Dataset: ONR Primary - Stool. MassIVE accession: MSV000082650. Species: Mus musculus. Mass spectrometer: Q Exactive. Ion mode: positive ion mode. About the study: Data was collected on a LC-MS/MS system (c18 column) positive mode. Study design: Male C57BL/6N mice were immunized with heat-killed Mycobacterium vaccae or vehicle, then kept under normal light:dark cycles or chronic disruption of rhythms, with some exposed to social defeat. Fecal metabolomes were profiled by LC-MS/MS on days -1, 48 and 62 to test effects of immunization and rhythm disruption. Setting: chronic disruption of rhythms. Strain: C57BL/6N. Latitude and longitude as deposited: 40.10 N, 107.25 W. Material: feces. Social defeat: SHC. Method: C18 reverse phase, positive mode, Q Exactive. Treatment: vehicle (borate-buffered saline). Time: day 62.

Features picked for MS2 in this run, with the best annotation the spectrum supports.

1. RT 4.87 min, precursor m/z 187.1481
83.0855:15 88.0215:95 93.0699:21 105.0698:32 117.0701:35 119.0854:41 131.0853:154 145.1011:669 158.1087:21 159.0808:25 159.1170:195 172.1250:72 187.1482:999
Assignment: The ion is C14H19+. Estimated probability 1.00.
Annotated peaks: m/z 105.0698 C8H9+ (loss of C6H10); m/z 117.0701 C9H9+ (loss of C5H10); m/z 119.0854 C9H11+ (loss of C5H8); m/z 131.0853 C10H11+ (loss of C4H8); m/z 145.1011 C11H13+ (loss of C3H6); m/z 159.1170 C12H15+ (loss of C2H4); m/z 172.1250 C13H16+•; m/z 187.1482 C14H19+ (precursor)

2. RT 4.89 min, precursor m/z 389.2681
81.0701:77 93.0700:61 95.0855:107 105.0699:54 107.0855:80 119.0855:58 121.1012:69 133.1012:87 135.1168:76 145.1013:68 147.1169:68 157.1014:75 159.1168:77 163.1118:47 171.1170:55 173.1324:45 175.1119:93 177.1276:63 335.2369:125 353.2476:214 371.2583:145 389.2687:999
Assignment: The ion is C24H37O4+. Likely class: Steroids and steroid derivatives. Estimated probability 1.00.
Ranked candidates: CC(CCC(=O)O)C1CCC2C3C(=O)C(O)C4CC(O)CCC4(C)C3CCC12C as [M+H-H2O]+ 30%; 9(11),(5beta)-Cholenic acid-3alpha-ol-12-one, CC(CCC(=O)O)C1CCC2C3CCC4CC(O)CCC4(C)C3=CC(=O)C12C as [M+H]+ 7%; 3beta-Hydroxy-11-oxo-5beta-chol-8-en-24-oic Acid, CC(CCC(=O)O)C1CCC2C3=C(C(=O)CC21C)C1(C)CCC(O)CC1CC3 as [M+H]+ 5%; 3,6-Diketocholanic acid, CC(CCC(=O)O)C1CCC2C3CC(=O)C4CC(=O)CCC4(C)C3CCC12C as [M+H]+ 4%; other 54%
Annotated peaks: m/z 81.0701 C6H9+; m/z 93.0700 C7H9+; m/z 95.0855 C7H11+; m/z 105.0699 C8H9+; m/z 107.0855 C8H11+; m/z 119.0855 C9H11+; m/z 121.1012 C9H13+; m/z 133.1012 C10H13+; m/z 135.1168 C10H15+; m/z 145.1013 C11H13+; m/z 147.1169 C11H15+; m/z 157.1014 C12H13+; m/z 159.1168 C12H15+; m/z 163.1118 C11H15O+; m/z 171.1170 C13H15+; m/z 173.1324 C13H17+; m/z 175.1119 C12H15O+; m/z 177.1276 C12H17O+; m/z 335.2369 C24H31O+ (loss of 3 H2O); m/z 353.2476 C24H33O2+ (loss of 2 H2O); m/z 371.2583 C24H35O3+ (loss of H2O); m/z 389.2687 C24H37O4+ (precursor)

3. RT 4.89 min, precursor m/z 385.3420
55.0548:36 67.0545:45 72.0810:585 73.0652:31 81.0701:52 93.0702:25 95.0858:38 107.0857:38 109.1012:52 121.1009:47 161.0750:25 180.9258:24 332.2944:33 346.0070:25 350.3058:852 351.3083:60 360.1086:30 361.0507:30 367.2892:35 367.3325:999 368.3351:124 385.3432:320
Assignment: Ion C22H45N2O3+, likely [M+H]+ of C22H44N2O3; structure open. Estimated probability 0.97.
Annotated peaks: m/z 67.0545 C5H7+; m/z 72.0810 C4H10N+; m/z 81.0701 C6H9+; m/z 109.1012 C8H13+; m/z 121.1009 C9H13+; m/z 350.3058 C22H40NO2+ (loss of H2O + NH3); m/z 367.3325 C22H43N2O2+ (loss of H2O); m/z 385.3432 C22H45N2O3+ (precursor)

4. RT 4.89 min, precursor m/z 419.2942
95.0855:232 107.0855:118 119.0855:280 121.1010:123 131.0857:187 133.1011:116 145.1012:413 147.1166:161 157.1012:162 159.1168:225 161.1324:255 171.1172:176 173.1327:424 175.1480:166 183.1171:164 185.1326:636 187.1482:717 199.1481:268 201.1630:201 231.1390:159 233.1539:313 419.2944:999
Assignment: The ion is C29H39O2+. Estimated probability 0.91.
Annotated peaks: m/z 95.0855 C7H11+; m/z 107.0855 C8H11+; m/z 119.0855 C9H11+; m/z 121.1010 C9H13+; m/z 131.0857 C10H11+; m/z 133.1011 C10H13+; m/z 145.1012 C11H13+; m/z 147.1166 C11H15+; m/z 157.1012 C12H13+; m/z 159.1168 C12H15+; m/z 161.1324 C12H17+; m/z 171.1172 C13H15+; m/z 173.1327 C13H17+; m/z 175.1480 C13H19+; m/z 183.1171 C14H15+; m/z 185.1326 C14H17+; m/z 187.1482 C14H19+; m/z 199.1481 C15H19+; m/z 201.1630 C15H21+; m/z 231.1390 C15H19O2+; m/z 233.1539 C15H21O2+; m/z 419.2944 C29H39O2+ (precursor)

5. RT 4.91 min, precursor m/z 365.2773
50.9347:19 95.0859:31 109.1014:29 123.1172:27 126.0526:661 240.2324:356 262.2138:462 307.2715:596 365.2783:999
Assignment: [M+Na]+ of C19H38N2O3: Lauramidopropyl betaine, CCCCCCCCCCCC(=O)NCCC[N+](C)(C)CC(=O)[O-], or an isomer much like it. Likely class: Carboxylic acids and derivatives. Estimated probability 0.94.
Ranked candidates for C19H38N2O3 [M+Na]+: Lauramidopropyl betaine, CCCCCCCCCCCC(=O)NCCC[N+](C)(C)CC(=O)[O-] 94%; other 6%
Annotated peaks: m/z 95.0859 C7H11+; m/z 109.1014 C8H13+; m/z 123.1172 C9H15+; m/z 126.0526 C4H9NNaO2+; m/z 240.2324 C15H30NO+; m/z 262.2138 C15H29NNaO+; m/z 307.2715 C17H36N2NaO+ (loss of C2H2O2); m/z 365.2783 C19H38N2NaO3+ (precursor)

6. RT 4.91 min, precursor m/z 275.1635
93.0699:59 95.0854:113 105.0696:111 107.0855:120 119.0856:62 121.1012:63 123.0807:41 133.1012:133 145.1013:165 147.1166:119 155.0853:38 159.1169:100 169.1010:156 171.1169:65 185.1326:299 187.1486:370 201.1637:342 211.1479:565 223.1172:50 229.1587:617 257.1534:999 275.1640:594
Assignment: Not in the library, but it fragments like parthenolide (C=C1C(=O)OC2C1CCC(C)=CCCC1(C)OC21) offset by +26.0157 = +C2H2. Likely C17H22O3, observed as [M+H]+. The scaffold is a hypothesis.
Annotated peaks: m/z 93.0699 C7H9+; m/z 95.0854 C7H11+; m/z 105.0696 C8H9+; m/z 107.0855 C8H11+; m/z 119.0856 C9H11+; m/z 121.1012 C9H13+; m/z 123.0807 C8H11O+; m/z 133.1012 C10H13+; m/z 145.1013 C11H13+; m/z 147.1166 C11H15+; m/z 155.0853 C12H11+; m/z 159.1169 C12H15+; m/z 169.1010 C13H13+; m/z 171.1169 C13H15+; m/z 185.1326 C14H17+ (loss of C3H6O3); m/z 187.1486 C14H19+ (loss of C3H4O3); m/z 201.1637 C15H21+ (loss of C2H2O3); m/z 211.1479 C16H19+ (loss of CH2O2 + H2O); m/z 229.1587 C16H21O+ (loss of CH2O2); m/z 257.1534 C17H21O2+ (loss of H2O); m/z 275.1640 C17H23O3+ (precursor)

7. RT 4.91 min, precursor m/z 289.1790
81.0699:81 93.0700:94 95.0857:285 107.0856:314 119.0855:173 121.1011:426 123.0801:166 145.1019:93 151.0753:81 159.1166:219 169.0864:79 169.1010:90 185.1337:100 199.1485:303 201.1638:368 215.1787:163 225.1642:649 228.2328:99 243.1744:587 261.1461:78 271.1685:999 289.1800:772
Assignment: Ion C18H25O3+, likely [M+H]+ of C18H24O3; structure open. Estimated probability 0.82.
Ranked candidates for C18H24O3 [M+H]+: CC1C=C2C3C(CCC2(C)C)OC(=O)C32CCC(=O)C12C 6%; CC(=O)C1(C(=O)O)CCC(C)C1c1c(C)cc(C)cc1C 4%; CC(=O)C1(C(=O)O)CCCCC1c1c(C)cc(C)cc1C 4%; other 86%
Annotated peaks: m/z 81.0699 C6H9+; m/z 93.0700 C7H9+; m/z 95.0857 C7H11+; m/z 107.0856 C8H11+; m/z 119.0855 C9H11+; m/z 121.1011 C9H13+; m/z 123.0801 C8H11O+; m/z 145.1019 C11H13+; m/z 151.0753 C9H11O2+; m/z 159.1166 C12H15+; m/z 169.0864 C9H13O3+; m/z 169.1010 C13H13+; m/z 199.1485 C15H19+ (loss of C3H6O3); m/z 201.1638 C15H21+ (loss of C3H4O3); m/z 215.1787 C16H23+ (loss of C2H2O3); m/z 225.1642 C17H21+ (loss of CH2O2 + H2O); m/z 243.1744 C17H23O+ (loss of CH2O2); m/z 271.1685 C18H23O2+ (loss of H2O); m/z 289.1800 C18H25O3+ (precursor)

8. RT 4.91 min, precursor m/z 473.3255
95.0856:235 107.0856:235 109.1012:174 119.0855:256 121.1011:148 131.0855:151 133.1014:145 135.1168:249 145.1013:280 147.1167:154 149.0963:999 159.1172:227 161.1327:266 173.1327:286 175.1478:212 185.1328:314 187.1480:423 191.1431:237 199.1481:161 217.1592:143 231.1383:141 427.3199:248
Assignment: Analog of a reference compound (C=C(C)C1CCC2(C(=O)O)CCC3(C)C(CCC4C5(C)CCC(=O)C(C)(C)C5C(O)CC43C)C12); mass difference +1.9793, +O -CH2. Formula C29H44O5, [M+H]+. The formula is firmer than the structure.
Annotated peaks: m/z 95.0856 C7H11+; m/z 107.0856 C8H11+; m/z 109.1012 C8H13+; m/z 119.0855 C9H11+; m/z 121.1011 C9H13+; m/z 131.0855 C10H11+; m/z 133.1014 C10H13+; m/z 135.1168 C10H15+; m/z 145.1013 C11H13+; m/z 147.1167 C11H15+; m/z 149.0963 C10H13O+; m/z 159.1172 C12H15+; m/z 161.1327 C12H17+; m/z 173.1327 C13H17+; m/z 175.1478 C13H19+; m/z 185.1328 C14H17+; m/z 187.1480 C14H19+; m/z 191.1431 C13H19O+; m/z 199.1481 C15H19+; m/z 217.1592 C15H21O+

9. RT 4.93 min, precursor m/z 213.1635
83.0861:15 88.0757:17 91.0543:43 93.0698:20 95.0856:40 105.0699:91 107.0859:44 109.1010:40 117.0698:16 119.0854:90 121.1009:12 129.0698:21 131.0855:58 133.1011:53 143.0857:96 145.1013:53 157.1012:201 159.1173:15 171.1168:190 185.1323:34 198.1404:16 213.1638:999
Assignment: The ion is C16H21+. Estimated probability 1.00.
Annotated peaks: m/z 83.0861 C6H11+; m/z 91.0543 C7H7+; m/z 93.0698 C7H9+; m/z 95.0856 C7H11+; m/z 105.0699 C8H9+; m/z 107.0859 C8H11+; m/z 109.1010 C8H13+; m/z 117.0698 C9H9+ (loss of C7H12); m/z 119.0854 C9H11+ (loss of C7H10); m/z 121.1009 C9H13+ (loss of C7H8); m/z 129.0698 C10H9+ (loss of C6H12); m/z 131.0855 C10H11+ (loss of C6H10); m/z 133.1011 C10H13+ (loss of C6H8); m/z 143.0857 C11H11+ (loss of C5H10); m/z 145.1013 C11H13+ (loss of C5H8); m/z 157.1012 C12H13+ (loss of C4H8); m/z 159.1173 C12H15+ (loss of C4H6); m/z 171.1168 C13H15+ (loss of C3H6); m/z 185.1323 C14H17+ (loss of C2H4); m/z 213.1638 C16H21+ (precursor)

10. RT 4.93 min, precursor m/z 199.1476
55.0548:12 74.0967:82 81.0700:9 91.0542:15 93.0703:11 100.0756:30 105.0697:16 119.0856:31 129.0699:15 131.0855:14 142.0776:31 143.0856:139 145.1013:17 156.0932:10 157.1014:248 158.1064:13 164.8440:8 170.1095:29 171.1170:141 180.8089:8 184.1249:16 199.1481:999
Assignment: The ion is C15H19+. Estimated probability 1.00.
Annotated peaks: m/z 55.0548 C4H7+; m/z 91.0542 C7H7+; m/z 93.0703 C7H9+; m/z 105.0697 C8H9+ (loss of C7H10); m/z 119.0856 C9H11+ (loss of C6H8); m/z 129.0699 C10H9+ (loss of C5H10); m/z 131.0855 C10H11+ (loss of C5H8); m/z 142.0776 C11H10+•; m/z 143.0856 C11H11+ (loss of C4H8); m/z 145.1013 C11H13+ (loss of C4H6); m/z 157.1014 C12H13+ (loss of C3H6); m/z 170.1095 C13H14+•; m/z 171.1170 C13H15+ (loss of C2H4); m/z 199.1481 C15H19+ (precursor)

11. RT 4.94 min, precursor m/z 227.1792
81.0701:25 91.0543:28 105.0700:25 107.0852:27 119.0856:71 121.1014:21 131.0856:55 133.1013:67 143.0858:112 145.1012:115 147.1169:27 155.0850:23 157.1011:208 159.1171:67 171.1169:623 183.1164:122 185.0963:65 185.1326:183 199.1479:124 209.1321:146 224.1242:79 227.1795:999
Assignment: The ion is C17H23+. Estimated probability 1.00.
Annotated peaks: m/z 91.0543 C7H7+; m/z 105.0700 C8H9+; m/z 107.0852 C8H11+; m/z 119.0856 C9H11+; m/z 131.0856 C10H11+ (loss of C7H12); m/z 133.1013 C10H13+ (loss of C7H10); m/z 143.0858 C11H11+ (loss of C6H12); m/z 145.1012 C11H13+ (loss of C6H10); m/z 147.1169 C11H15+ (loss of C6H8); m/z 157.1011 C12H13+ (loss of C5H10); m/z 159.1171 C12H15+ (loss of C5H8); m/z 171.1169 C13H15+ (loss of C4H8); m/z 183.1164 C14H15+ (loss of C3H8); m/z 185.1326 C14H17+ (loss of C3H6); m/z 199.1479 C15H19+ (loss of C2H4); m/z 227.1795 C17H23+ (precursor)

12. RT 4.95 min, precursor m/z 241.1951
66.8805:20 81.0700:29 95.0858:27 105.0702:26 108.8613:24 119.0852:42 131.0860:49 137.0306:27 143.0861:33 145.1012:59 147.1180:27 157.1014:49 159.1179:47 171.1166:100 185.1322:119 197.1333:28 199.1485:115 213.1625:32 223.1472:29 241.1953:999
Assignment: The ion is C18H25+. Estimated probability 1.00.
Annotated peaks: m/z 81.0700 C6H9+; m/z 95.0858 C7H11+; m/z 105.0702 C8H9+; m/z 119.0852 C9H11+; m/z 131.0860 C10H11+; m/z 143.0861 C11H11+ (loss of C7H14); m/z 145.1012 C11H13+ (loss of C7H12); m/z 157.1014 C12H13+ (loss of C6H12); m/z 171.1166 C13H15+ (loss of C5H10); m/z 185.1322 C14H17+ (loss of C4H8); m/z 197.1333 C15H17+ (loss of C3H8); m/z 199.1485 C15H19+ (loss of C3H6); m/z 241.1953 C18H25+ (precursor)

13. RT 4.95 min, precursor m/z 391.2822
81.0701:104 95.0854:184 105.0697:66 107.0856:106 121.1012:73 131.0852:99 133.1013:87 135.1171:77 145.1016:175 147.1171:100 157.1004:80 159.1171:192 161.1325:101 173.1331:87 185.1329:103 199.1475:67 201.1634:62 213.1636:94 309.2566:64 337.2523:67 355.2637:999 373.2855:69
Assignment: Best ion formula, uncertain: C24H39O4+. Estimated probability 0.80.
Annotated peaks: m/z 81.0701 C6H9+; m/z 95.0854 C7H11+; m/z 105.0697 C8H9+; m/z 107.0856 C8H11+; m/z 121.1012 C9H13+; m/z 131.0852 C10H11+; m/z 133.1013 C10H13+; m/z 135.1171 C10H15+; m/z 145.1016 C11H13+; m/z 147.1171 C11H15+; m/z 157.1004 C12H13+; m/z 159.1171 C12H15+; m/z 161.1325 C12H17+; m/z 173.1331 C13H17+; m/z 185.1329 C14H17+; m/z 199.1475 C15H19+; m/z 201.1634 C15H21+; m/z 213.1636 C16H21+; m/z 309.2566 C23H33+ (loss of CH6O4); m/z 337.2523 C24H33O+ (loss of 3 H2O); m/z 355.2637 C24H35O2+ (loss of 2 H2O)

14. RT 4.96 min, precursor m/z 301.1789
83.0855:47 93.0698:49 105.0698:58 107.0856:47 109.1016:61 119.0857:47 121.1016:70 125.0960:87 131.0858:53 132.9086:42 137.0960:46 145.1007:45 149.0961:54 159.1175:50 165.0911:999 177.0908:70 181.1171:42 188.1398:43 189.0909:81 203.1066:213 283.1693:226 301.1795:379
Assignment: The ion is C19H25O3+. Estimated probability 0.96.
Annotated peaks: m/z 83.0855 C6H11+; m/z 93.0698 C7H9+; m/z 105.0698 C8H9+; m/z 107.0856 C8H11+; m/z 109.1016 C8H13+; m/z 119.0857 C9H11+; m/z 121.1016 C9H13+; m/z 125.0960 C8H13O+; m/z 131.0858 C10H11+; m/z 137.0960 C9H13O+; m/z 145.1007 C11H13+; m/z 149.0961 C10H13O+; m/z 159.1175 C12H15+; m/z 165.0911 C10H13O2+; m/z 177.0908 C11H13O2+; m/z 189.0909 C12H13O2+; m/z 203.1066 C13H15O2+ (loss of C6H10O); m/z 283.1693 C19H23O2+ (loss of H2O); m/z 301.1795 C19H25O3+ (precursor)

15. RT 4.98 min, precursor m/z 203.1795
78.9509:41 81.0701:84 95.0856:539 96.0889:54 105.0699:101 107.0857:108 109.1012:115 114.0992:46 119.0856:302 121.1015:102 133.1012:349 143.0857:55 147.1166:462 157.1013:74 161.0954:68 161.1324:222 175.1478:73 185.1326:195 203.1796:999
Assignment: The ion is C15H23+. Estimated probability 1.00.
Annotated peaks: m/z 81.0701 C6H9+; m/z 95.0856 C7H11+; m/z 105.0699 C8H9+ (loss of C7H14); m/z 107.0857 C8H11+ (loss of C7H12); m/z 109.1012 C8H13+ (loss of C7H10); m/z 119.0856 C9H11+ (loss of C6H12); m/z 121.1015 C9H13+ (loss of C6H10); m/z 133.1012 C10H13+ (loss of C5H10); m/z 147.1166 C11H15+ (loss of C4H8); m/z 161.1324 C12H17+ (loss of C3H6); m/z 175.1478 C13H19+ (loss of C2H4); m/z 203.1796 C15H23+ (precursor)

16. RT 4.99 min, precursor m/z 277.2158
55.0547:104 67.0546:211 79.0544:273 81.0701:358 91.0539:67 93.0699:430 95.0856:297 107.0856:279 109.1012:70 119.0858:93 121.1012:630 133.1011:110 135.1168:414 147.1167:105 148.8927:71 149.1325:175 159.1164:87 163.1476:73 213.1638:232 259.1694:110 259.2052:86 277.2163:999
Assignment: The ion is C18H29O2+. Likely class: Fatty Acyls. Estimated probability 1.00.
Annotated peaks: m/z 55.0547 C4H7+; m/z 67.0546 C5H7+; m/z 79.0544 C6H7+; m/z 81.0701 C6H9+; m/z 91.0539 C7H7+; m/z 93.0699 C7H9+; m/z 95.0856 C7H11+; m/z 107.0856 C8H11+; m/z 109.1012 C8H13+; m/z 119.0858 C9H11+; m/z 121.1012 C9H13+; m/z 133.1011 C10H13+; m/z 135.1168 C10H15+; m/z 147.1167 C11H15+; m/z 149.1325 C11H17+; m/z 159.1164 C12H15+; m/z 163.1476 C12H19+; m/z 213.1638 C16H21+ (loss of C2H8O2); m/z 259.2052 C18H27O+ (loss of H2O); m/z 277.2163 C18H29O2+ (precursor)

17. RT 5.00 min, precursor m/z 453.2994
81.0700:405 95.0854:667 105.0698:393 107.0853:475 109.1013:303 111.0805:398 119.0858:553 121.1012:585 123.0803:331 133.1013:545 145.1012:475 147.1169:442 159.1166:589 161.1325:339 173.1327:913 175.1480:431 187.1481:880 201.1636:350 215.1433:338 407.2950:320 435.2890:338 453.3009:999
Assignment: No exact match. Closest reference: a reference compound, CC1(C(=O)O)CCC2(C)CCC3(C)C(=C2C1)CC(=O)C1C2(C)CCC(=O)C(C)(C)C2CCC13C ([M+H]+ 469.3312), shifted by -16.0313 (-CH4). So [M+H]+ of C29H40O4. The link is tentative.
Annotated peaks: m/z 81.0700 C6H9+; m/z 95.0854 C7H11+; m/z 105.0698 C8H9+; m/z 107.0853 C8H11+; m/z 109.1013 C8H13+; m/z 119.0858 C9H11+; m/z 121.1012 C9H13+; m/z 123.0803 C8H11O+; m/z 133.1013 C10H13+; m/z 145.1012 C11H13+; m/z 147.1169 C11H15+; m/z 159.1166 C12H15+; m/z 161.1325 C12H17+; m/z 173.1327 C13H17+; m/z 175.1480 C13H19+; m/z 187.1481 C14H19+; m/z 215.1433 C15H19O+; m/z 407.2950 C28H39O2+ (loss of CH2O2); m/z 435.2890 C29H39O3+ (loss of H2O); m/z 453.3009 C29H41O4+ (precursor)

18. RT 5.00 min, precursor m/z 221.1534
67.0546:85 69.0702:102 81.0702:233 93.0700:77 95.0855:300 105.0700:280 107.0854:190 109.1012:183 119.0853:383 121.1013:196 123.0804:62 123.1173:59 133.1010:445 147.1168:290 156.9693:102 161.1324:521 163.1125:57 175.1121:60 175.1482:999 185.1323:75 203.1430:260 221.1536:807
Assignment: The ion is C14H21O2+. Estimated probability 1.00.
Annotated peaks: m/z 67.0546 C5H7+; m/z 69.0702 C5H9+; m/z 81.0702 C6H9+; m/z 93.0700 C7H9+; m/z 95.0855 C7H11+; m/z 105.0700 C8H9+; m/z 107.0854 C8H11+; m/z 109.1012 C8H13+; m/z 119.0853 C9H11+; m/z 121.1013 C9H13+; m/z 123.0804 C8H11O+ (loss of C6H10O); m/z 123.1173 C9H15+ (loss of C5H6O2); m/z 133.1010 C10H13+ (loss of C4H8O2); m/z 147.1168 C11H15+ (loss of C3H6O2); m/z 161.1324 C12H17+ (loss of C2H4O2); m/z 163.1125 C11H15O+ (loss of C3H6O); m/z 175.1121 C12H15O+ (loss of C2H6O); m/z 175.1482 C13H19+ (loss of CH2O2); m/z 185.1323 C14H17+ (loss of 2 H2O); m/z 203.1430 C14H19O+ (loss of H2O); m/z 221.1536 C14H21O2+ (precursor)

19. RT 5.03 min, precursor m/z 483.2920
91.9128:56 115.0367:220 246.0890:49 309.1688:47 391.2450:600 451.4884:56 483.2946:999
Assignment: No annotation.

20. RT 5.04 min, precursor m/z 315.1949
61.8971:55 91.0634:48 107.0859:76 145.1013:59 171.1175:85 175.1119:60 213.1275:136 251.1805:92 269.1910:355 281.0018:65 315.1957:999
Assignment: The ion is C20H27O3+. Estimated probability 0.99.
Annotated peaks: m/z 107.0859 C8H11+; m/z 145.1013 C11H13+; m/z 171.1175 C13H15+; m/z 175.1119 C12H15O+; m/z 213.1275 C15H17O+; m/z 251.1805 C19H23+ (loss of CH2O2 + H2O); m/z 269.1910 C19H25O+ (loss of CH2O2); m/z 315.1957 C20H27O3+ (precursor)

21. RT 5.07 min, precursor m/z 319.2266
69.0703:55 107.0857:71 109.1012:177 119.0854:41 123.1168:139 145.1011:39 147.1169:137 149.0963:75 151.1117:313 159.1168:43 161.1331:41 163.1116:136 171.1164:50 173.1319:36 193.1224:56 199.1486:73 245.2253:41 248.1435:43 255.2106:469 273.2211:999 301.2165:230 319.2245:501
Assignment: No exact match. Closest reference: 7-hydroxy-1,4a-dimethyl-9-oxo-7-propan-2-yl-2,3,4,4b,5,6,10,10a-octahydrophenanthrene-1-carboxylic acid, CC(C)C1(O)C=C2C(=O)CC3C(C)(C(=O)O)CCCC3(C)C2CC1 ([M+H-H2O]+ 317.2111), shifted by +2.0157 (+H2). That gives C20H31O3+. The scaffold is a hypothesis.
Annotated peaks: m/z 107.0857 C8H11+; m/z 109.1012 C8H13+; m/z 119.0854 C9H11+; m/z 123.1168 C9H15+; m/z 145.1011 C11H13+; m/z 147.1169 C11H15+; m/z 149.0963 C10H13O+; m/z 151.1117 C10H15O+; m/z 159.1168 C12H15+; m/z 161.1331 C12H17+; m/z 163.1116 C11H15O+; m/z 173.1319 C13H17+; m/z 199.1486 C15H19+; m/z 255.2106 C19H27+ (loss of CH2O2 + H2O); m/z 273.2211 C19H29O+ (loss of CH2O2); m/z 301.2165 C20H29O2+ (loss of H2O); m/z 319.2245 C20H31O3+ (precursor)

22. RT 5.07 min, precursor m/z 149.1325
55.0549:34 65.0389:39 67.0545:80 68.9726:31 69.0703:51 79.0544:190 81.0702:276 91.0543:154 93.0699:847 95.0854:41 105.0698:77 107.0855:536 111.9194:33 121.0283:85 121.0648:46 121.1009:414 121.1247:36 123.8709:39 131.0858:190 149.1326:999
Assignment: The ion is C11H17+. Estimated probability 1.00.
Annotated peaks: m/z 55.0549 C4H7+ (loss of C7H10); m/z 65.0389 C5H5+ (loss of C6H12); m/z 67.0545 C5H7+ (loss of C6H10); m/z 69.0703 C5H9+ (loss of C6H8); m/z 79.0544 C6H7+ (loss of C5H10); m/z 81.0702 C6H9+ (loss of C5H8); m/z 91.0543 C7H7+ (loss of C4H10); m/z 93.0699 C7H9+ (loss of C4H8); m/z 95.0854 C7H11+ (loss of C4H6); m/z 105.0698 C8H9+ (loss of C3H8); m/z 107.0855 C8H11+ (loss of C3H6); m/z 121.1009 C9H13+ (loss of C2H4); m/z 149.1326 C11H17+ (precursor)

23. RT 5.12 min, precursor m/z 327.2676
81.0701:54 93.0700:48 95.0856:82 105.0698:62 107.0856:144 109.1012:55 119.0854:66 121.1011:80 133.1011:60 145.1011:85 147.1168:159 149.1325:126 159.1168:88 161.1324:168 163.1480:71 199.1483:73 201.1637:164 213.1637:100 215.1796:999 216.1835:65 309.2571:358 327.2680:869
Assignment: The ion is C23H35O+. Likely class: Steroids and steroid derivatives. Estimated probability 1.00.
Annotated peaks: m/z 81.0701 C6H9+; m/z 93.0700 C7H9+; m/z 95.0856 C7H11+; m/z 105.0698 C8H9+; m/z 107.0856 C8H11+; m/z 109.1012 C8H13+; m/z 119.0854 C9H11+; m/z 121.1011 C9H13+; m/z 133.1011 C10H13+; m/z 145.1011 C11H13+; m/z 147.1168 C11H15+; m/z 149.1325 C11H17+; m/z 159.1168 C12H15+; m/z 161.1324 C12H17+; m/z 163.1480 C12H19+; m/z 199.1483 C15H19+; m/z 201.1637 C15H21+; m/z 213.1637 C16H21+; m/z 215.1796 C16H23+; m/z 309.2571 C23H33+ (loss of H2O); m/z 327.2680 C23H35O+ (precursor)

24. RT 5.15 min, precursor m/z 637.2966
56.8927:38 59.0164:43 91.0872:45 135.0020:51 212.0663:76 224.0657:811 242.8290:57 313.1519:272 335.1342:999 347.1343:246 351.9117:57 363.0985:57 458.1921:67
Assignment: No confident match or formula.

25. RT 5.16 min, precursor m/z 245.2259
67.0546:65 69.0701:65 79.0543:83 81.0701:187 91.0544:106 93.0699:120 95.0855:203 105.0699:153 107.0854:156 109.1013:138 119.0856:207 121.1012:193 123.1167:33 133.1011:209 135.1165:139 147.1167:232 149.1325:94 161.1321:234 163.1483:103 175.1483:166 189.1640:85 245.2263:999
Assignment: The ion is C18H29+. Estimated probability 1.00.
Annotated peaks: m/z 67.0546 C5H7+; m/z 69.0701 C5H9+; m/z 79.0543 C6H7+; m/z 81.0701 C6H9+; m/z 91.0544 C7H7+; m/z 93.0699 C7H9+; m/z 95.0855 C7H11+; m/z 105.0699 C8H9+; m/z 107.0854 C8H11+; m/z 109.1013 C8H13+; m/z 119.0856 C9H11+; m/z 121.1012 C9H13+; m/z 123.1167 C9H15+; m/z 133.1011 C10H13+; m/z 135.1165 C10H15+; m/z 147.1167 C11H15+ (loss of C7H14); m/z 149.1325 C11H17+ (loss of C7H12); m/z 161.1321 C12H17+ (loss of C6H12); m/z 163.1483 C12H19+ (loss of C6H10); m/z 175.1483 C13H19+ (loss of C5H10); m/z 189.1640 C14H21+ (loss of C4H8); m/z 245.2263 C18H29+ (precursor)
